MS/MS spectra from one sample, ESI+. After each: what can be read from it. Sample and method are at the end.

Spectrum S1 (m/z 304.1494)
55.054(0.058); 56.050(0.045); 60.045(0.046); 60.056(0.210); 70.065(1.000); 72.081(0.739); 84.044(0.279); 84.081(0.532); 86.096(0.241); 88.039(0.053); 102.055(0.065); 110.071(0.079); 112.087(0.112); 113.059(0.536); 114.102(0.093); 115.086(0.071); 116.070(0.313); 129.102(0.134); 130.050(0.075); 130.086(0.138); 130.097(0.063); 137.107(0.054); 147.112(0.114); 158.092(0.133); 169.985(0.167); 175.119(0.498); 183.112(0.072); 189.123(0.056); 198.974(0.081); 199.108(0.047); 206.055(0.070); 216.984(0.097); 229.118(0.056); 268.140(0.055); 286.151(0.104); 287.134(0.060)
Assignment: Likely formula C12H21N3O6 ([M+H]+, ion C12H22N3O6+). Retention 0.4 min.

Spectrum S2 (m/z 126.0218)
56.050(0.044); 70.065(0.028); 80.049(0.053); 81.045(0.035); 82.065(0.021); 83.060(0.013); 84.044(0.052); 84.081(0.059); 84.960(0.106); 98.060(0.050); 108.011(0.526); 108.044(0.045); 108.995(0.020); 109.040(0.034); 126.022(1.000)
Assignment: Best structure, with high confidence: Taurine, NCCS(=O)(=O)O (C2H7NO3S, [M+H]+). Class: Organic sulfonic acids and derivatives. Retention 0.4 min.
Ranked candidates for C2H7NO3S [M+H]+: Taurine, NCCS(=O)(=O)O, p=0.97; other, p=0.03

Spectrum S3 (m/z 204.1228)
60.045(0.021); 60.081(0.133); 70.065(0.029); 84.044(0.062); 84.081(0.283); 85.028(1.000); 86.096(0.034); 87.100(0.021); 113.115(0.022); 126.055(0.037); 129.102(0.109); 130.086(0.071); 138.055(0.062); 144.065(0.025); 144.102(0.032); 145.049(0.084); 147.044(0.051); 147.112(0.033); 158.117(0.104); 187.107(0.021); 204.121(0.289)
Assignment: Ion formula C9H18NO4+; adduct and structure open. Retention 0.4 min.
Ranked candidates for C9H18NO4 [M+H]+: Acetylcarnitine, CC(=O)OC(CC(=O)O)C[N+](C)(C)C, p=0.30; other, p=0.70

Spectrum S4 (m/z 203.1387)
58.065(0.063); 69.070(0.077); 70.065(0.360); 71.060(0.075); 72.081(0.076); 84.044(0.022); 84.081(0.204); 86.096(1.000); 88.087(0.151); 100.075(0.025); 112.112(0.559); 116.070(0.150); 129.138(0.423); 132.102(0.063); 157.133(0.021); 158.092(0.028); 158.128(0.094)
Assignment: Likely formula C9H18N2O3 ([M+H]+, ion C9H19N2O3+). Class: Carboxylic acids and derivatives. Retention 0.5 min.
Ranked candidates for C9H18N2O3 [M+H]+: Ala-Leu, CC(C)CC(NC(=O)C(C)N)C(=O)O, p=0.13; Ala-Ile, CCC(C)C(NC(=O)C(C)N)C(=O)O, p=0.13; other, p=0.74

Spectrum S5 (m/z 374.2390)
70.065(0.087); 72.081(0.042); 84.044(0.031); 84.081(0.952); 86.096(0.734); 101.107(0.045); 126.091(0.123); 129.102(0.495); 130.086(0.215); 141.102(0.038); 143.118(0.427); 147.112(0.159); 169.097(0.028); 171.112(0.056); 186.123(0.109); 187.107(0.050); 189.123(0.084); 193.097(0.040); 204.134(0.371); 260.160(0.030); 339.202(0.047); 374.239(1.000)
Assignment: Likely formula C16H31N5O5 ([M+H]+, ion C16H32N5O5+). Retention 0.5 min.
Ranked candidates for C16H31N5O5 [M+H]+: CC(C)CC(NC(=O)CN)C(=O)NCC(=O)NC(CCCCN)C(=O)O (in silico), p=0.19; other, p=0.81

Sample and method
Sample origin: Mus musculus
Mass spectrometer: Q Exactive
Run details: distance from anus: 35 cm; treatment: Trypanosoma cruzi infection; material: small intestine tissue; time: 12 days post infection; method: C8 reverse phase, positive mode, Q Exactive ddMS2; setting: jejunum; health: Chagas disease
Title: Mice GIMap Small-Intestine Positive
Repository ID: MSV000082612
